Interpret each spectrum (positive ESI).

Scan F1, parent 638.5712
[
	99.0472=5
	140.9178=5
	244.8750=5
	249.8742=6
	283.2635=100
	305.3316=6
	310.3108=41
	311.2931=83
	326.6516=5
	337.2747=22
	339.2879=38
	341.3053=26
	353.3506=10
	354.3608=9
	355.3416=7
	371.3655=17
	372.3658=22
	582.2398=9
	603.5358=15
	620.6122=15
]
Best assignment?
The ion is C39H76NO5+. Confidence 1.00. Elutes at 23.6 min.
Peaks: m/z 283.2635 C18H35O2+; m/z 310.3108 C20H40NO+; m/z 311.2931 C20H39O2+; m/z 337.2747 C21H37O3+; m/z 339.2879 C21H39O3+; m/z 341.3053 C21H41O3+; m/z 603.5358 C39H71O4+

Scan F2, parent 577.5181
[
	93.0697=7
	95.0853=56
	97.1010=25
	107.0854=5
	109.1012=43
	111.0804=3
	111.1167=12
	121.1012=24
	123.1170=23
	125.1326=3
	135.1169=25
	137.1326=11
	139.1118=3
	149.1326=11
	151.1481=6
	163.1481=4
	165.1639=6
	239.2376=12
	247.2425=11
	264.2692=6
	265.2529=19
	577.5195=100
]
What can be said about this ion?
The ion is C37H69O4+. Confidence 1.00. Elutes at 23.5 min.
Peaks: m/z 93.0697 C7H9+; m/z 95.0853 C7H11+; m/z 97.1010 C7H13+; m/z 107.0854 C8H11+; m/z 109.1012 C8H13+; m/z 111.0804 C7H11O+; m/z 111.1167 C8H15+; m/z 121.1012 C9H13+; m/z 123.1170 C9H15+; m/z 125.1326 C9H17+; m/z 135.1169 C10H15+; m/z 137.1326 C10H17+; m/z 139.1118 C9H15O+; m/z 149.1326 C11H17+; m/z 151.1481 C11H19+; m/z 163.1481 C12H19+; m/z 165.1639 C12H21+; m/z 239.2376 C16H31O+; m/z 247.2425 C18H31+; m/z 265.2529 C18H33O+; m/z 577.5195 precursor

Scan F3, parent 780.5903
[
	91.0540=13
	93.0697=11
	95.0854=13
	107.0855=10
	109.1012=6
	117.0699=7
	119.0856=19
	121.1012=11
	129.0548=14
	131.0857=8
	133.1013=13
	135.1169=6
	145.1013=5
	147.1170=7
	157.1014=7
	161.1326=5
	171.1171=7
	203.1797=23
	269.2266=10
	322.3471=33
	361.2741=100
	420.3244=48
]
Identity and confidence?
The ion is C45H83NO7P+. Confidence 1.00. Elutes at 23.1 min.
Peaks: m/z 91.0540 C7H7+; m/z 93.0697 C7H9+; m/z 95.0854 C7H11+; m/z 107.0855 C8H11+; m/z 109.1012 C8H13+; m/z 117.0699 C9H9+; m/z 119.0856 C9H11+; m/z 121.1012 C9H13+; m/z 129.0548 C6H9O3+; m/z 131.0857 C10H11+; m/z 133.1013 C10H13+; m/z 135.1169 C10H15+; m/z 145.1013 C11H13+; m/z 147.1170 C11H15+; m/z 157.1014 C12H13+; m/z 161.1326 C12H17+; m/z 171.1171 C13H15+; m/z 203.1797 C15H23+; m/z 269.2266 C20H29+; m/z 322.3471 C22H44N+; m/z 361.2741 C23H37O3+

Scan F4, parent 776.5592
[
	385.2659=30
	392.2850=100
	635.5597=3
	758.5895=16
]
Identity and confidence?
The ion is C45H79NO7P+. Class: Glycerophospholipids. Confidence 0.98. Elutes at 21.7 min.

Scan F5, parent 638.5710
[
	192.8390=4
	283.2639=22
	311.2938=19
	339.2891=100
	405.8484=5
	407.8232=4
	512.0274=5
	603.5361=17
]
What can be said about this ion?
Head-group and chain ions give diacylglycerol: DG 18:1_18:1, C39H72O5, [M+NH4]+. Elutes at 23.4 min.
Peaks: m/z 283.2639 C18H35O2+; m/z 311.2938 C20H39O2+; m/z 339.2891 C21H39O3+; m/z 603.5361 C39H71O4+

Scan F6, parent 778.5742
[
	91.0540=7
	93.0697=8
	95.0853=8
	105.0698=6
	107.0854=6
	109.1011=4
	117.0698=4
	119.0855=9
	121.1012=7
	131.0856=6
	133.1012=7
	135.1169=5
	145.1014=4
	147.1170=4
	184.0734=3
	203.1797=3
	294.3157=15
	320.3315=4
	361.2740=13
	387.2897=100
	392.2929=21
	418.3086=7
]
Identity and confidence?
The ion is C45H81NO7P+. Confidence 1.00. Elutes at 22.0 min.
Peaks: m/z 91.0540 C7H7+; m/z 93.0697 C7H9+; m/z 95.0853 C7H11+; m/z 105.0698 C8H9+; m/z 107.0854 C8H11+; m/z 109.1011 C8H13+; m/z 119.0855 C9H11+; m/z 121.1012 C9H13+; m/z 131.0856 C10H11+; m/z 133.1012 C10H13+; m/z 135.1169 C10H15+; m/z 145.1014 C11H13+; m/z 147.1170 C11H15+; m/z 294.3157 C20H40N+; m/z 361.2740 C23H37O3+; m/z 387.2897 C25H39O3+; m/z 392.2929 C20H43NO4P+; m/z 418.3086 C22H45NO4P+

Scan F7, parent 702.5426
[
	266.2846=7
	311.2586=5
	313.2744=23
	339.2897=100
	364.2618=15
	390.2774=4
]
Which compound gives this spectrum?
Ion C39H77NO7P+, likely [M+H]+ of C39H76NO7P; structure open. Confidence 0.99. Elutes at 21.8 min.
Peaks: m/z 266.2846 C18H36N+; m/z 311.2586 C19H35O3+; m/z 313.2744 C19H37O3+; m/z 339.2897 C21H39O3+; m/z 364.2618 C18H39NO4P+

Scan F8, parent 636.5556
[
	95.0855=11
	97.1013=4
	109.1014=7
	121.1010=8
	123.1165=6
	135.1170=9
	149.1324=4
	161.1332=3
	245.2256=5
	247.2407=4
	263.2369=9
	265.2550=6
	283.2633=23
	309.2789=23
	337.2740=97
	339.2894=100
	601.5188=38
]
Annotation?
Fragments are those of a diacylglycerol. Mass fits DG 18:1_18:2, C39H70O5, as [M+NH4]+. Elutes at 22.5 min.
Peaks: m/z 95.0855 C7H11+; m/z 109.1014 C8H13+; m/z 121.1010 C9H13+; m/z 123.1165 C9H15+; m/z 135.1170 C10H15+; m/z 245.2256 C18H29+; m/z 263.2369 C18H31O+; m/z 283.2633 C18H35O2+; m/z 309.2789 C20H37O2+; m/z 337.2740 C21H37O3+; m/z 339.2894 C21H39O3+; m/z 601.5188 C39H69O4+

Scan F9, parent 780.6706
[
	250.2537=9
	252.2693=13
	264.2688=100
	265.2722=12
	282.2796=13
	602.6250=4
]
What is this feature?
Ion C47H90NO7+, likely [M+H-H2O]+ of C47H91NO8; structure open. Class: Sphingolipids. Confidence 0.99. Elutes at 24.0 min.
Peaks: m/z 250.2537 C17H32N+; m/z 252.2693 C17H34N+; m/z 264.2688 C18H34N+; m/z 282.2796 C18H36NO+; m/z 602.6250 C41H80NO+

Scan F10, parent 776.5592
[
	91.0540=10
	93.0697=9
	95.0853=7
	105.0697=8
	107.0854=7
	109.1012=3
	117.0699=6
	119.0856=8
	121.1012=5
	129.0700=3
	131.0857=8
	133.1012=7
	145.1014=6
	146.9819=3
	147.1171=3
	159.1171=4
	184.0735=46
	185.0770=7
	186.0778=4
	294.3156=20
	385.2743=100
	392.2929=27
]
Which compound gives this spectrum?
The ion is C45H79NO7P+. Confidence 1.00. Elutes at 21.7 min.
Peaks: m/z 91.0540 C7H7+; m/z 93.0697 C7H9+; m/z 95.0853 C7H11+; m/z 105.0697 C8H9+; m/z 107.0854 C8H11+; m/z 117.0699 C9H9+; m/z 119.0856 C9H11+; m/z 121.1012 C9H13+; m/z 131.0857 C10H11+; m/z 133.1012 C10H13+; m/z 145.1014 C11H13+; m/z 184.0735 C5H15NO4P+; m/z 294.3156 C20H40N+; m/z 385.2743 C25H37O3+; m/z 392.2929 C20H43NO4P+

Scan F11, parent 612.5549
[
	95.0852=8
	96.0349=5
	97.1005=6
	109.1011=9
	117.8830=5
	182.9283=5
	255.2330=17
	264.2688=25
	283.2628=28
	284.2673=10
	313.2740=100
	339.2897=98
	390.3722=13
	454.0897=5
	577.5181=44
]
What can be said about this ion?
The ion is C37H74NO5+. Class: Glycerolipids. Confidence 1.00. Elutes at 23.3 min.
Peaks: m/z 95.0852 C7H11+; m/z 97.1005 C7H13+; m/z 109.1011 C8H13+; m/z 264.2688 C18H34N+; m/z 283.2628 C18H35O2+; m/z 313.2740 C19H37O3+; m/z 339.2897 C21H39O3+; m/z 577.5181 C37H69O4+

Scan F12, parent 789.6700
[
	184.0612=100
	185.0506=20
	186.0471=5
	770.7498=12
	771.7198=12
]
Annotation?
No annotation. Elutes at 23.3 min.

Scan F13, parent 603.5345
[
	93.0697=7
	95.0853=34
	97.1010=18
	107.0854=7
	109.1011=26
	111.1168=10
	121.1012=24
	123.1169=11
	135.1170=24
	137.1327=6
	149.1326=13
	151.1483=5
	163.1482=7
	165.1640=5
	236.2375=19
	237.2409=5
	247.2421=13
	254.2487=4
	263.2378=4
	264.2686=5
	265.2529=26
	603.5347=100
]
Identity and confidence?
Ion C39H71O4+, likely [M+H-H2O]+ of C39H72O5; structure open. Class: Glycerolipids. Confidence 0.95. Elutes at 23.5 min.
Peaks: m/z 93.0697 C7H9+; m/z 95.0853 C7H11+; m/z 97.1010 C7H13+; m/z 107.0854 C8H11+; m/z 109.1011 C8H13+; m/z 111.1168 C8H15+; m/z 121.1012 C9H13+; m/z 123.1169 C9H15+; m/z 135.1170 C10H15+; m/z 137.1327 C10H17+; m/z 149.1326 C11H17+; m/z 151.1483 C11H19+; m/z 163.1482 C12H19+; m/z 165.1640 C12H21+; m/z 247.2421 C18H31+; m/z 263.2378 C18H31O+; m/z 265.2529 C18H33O+; m/z 603.5347 precursor

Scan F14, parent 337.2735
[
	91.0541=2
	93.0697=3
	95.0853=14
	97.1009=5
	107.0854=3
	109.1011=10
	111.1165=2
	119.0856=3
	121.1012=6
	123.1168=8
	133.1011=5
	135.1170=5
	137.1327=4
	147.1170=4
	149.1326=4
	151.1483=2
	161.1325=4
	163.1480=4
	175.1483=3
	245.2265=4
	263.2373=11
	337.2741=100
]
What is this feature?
The ion is C21H37O3+. Confidence 1.00. Elutes at 22.6 min.
Peaks: m/z 91.0541 C7H7+; m/z 93.0697 C7H9+; m/z 95.0853 C7H11+; m/z 97.1009 C7H13+; m/z 107.0854 C8H11+; m/z 109.1011 C8H13+; m/z 111.1165 C8H15+; m/z 119.0856 C9H11+; m/z 121.1012 C9H13+; m/z 123.1168 C9H15+; m/z 133.1011 C10H13+; m/z 135.1170 C10H15+; m/z 137.1327 C10H17+; m/z 147.1170 C11H15+; m/z 149.1326 C11H17+; m/z 151.1483 C11H19+; m/z 161.1325 C12H17+; m/z 163.1480 C12H19+; m/z 175.1483 C13H19+; m/z 245.2265 C18H29+; m/z 263.2373 C18H31O+; m/z 337.2741 precursor

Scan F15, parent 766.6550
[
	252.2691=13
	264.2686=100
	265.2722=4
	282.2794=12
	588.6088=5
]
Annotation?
Ion C46H88NO7+, likely [M+H-H2O]+ of C46H89NO8; structure open. Confidence 0.99. Elutes at 23.6 min.
Peaks: m/z 252.2691 C17H34N+; m/z 264.2686 C18H34N+; m/z 282.2794 C18H36NO+; m/z 588.6088 C40H78NO+

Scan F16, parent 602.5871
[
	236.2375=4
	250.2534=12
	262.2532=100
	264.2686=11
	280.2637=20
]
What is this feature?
The ion is C40H76NO2+. Confidence 1.00. Elutes at 23.8 min.
Peaks: m/z 236.2375 C16H30N+; m/z 250.2534 C17H32N+; m/z 262.2532 C18H32N+; m/z 264.2686 C18H34N+; m/z 280.2637 C18H34NO+

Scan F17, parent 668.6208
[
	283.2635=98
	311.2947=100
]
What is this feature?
Tentative composition C41H82NO5+. Elutes at 23.7 min.
Peaks: m/z 283.2635 C18H35O2+; m/z 311.2947 C20H39O2+

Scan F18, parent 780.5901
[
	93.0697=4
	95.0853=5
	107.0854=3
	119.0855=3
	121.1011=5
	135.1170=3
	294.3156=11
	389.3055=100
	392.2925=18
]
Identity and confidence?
The ion is C45H83NO7P+. Confidence 1.00. Elutes at 22.8 min.
Peaks: m/z 95.0853 C7H11+; m/z 121.1011 C9H13+; m/z 294.3156 C20H40N+; m/z 389.3055 C25H41O3+; m/z 392.2925 C20H43NO4P+

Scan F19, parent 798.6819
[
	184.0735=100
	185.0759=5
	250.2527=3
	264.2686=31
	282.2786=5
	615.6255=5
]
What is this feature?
Level 3: HexCer 18:1;O2/23:0 | C47H91NO8 | [M+H]+. Elutes at 24.1 min.
Peaks: m/z 264.2686 C18H34N+; m/z 282.2786 C18H36NO+

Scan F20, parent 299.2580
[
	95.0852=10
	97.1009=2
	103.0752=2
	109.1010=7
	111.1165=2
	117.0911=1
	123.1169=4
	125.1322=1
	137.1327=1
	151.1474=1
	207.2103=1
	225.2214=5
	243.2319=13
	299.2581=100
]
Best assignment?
The ion is C18H35O3+. Confidence 0.99. Elutes at 22.8 min.
Peaks: m/z 95.0852 C7H11+; m/z 97.1009 C7H13+; m/z 103.0752 C5H11O2+; m/z 109.1010 C8H13+; m/z 111.1165 C8H15+; m/z 117.0911 C6H13O2+; m/z 123.1169 C9H15+; m/z 125.1322 C9H17+; m/z 137.1327 C10H17+; m/z 151.1474 C11H19+; m/z 207.2103 C15H27+; m/z 225.2214 C15H29O+; m/z 243.2319 C15H31O2+; m/z 299.2581 precursor

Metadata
Mass spectrometer: LTQ Velos ETD
Method: LC-MS/MS lipidomics, positive mode
Run type: pooled QC
Project: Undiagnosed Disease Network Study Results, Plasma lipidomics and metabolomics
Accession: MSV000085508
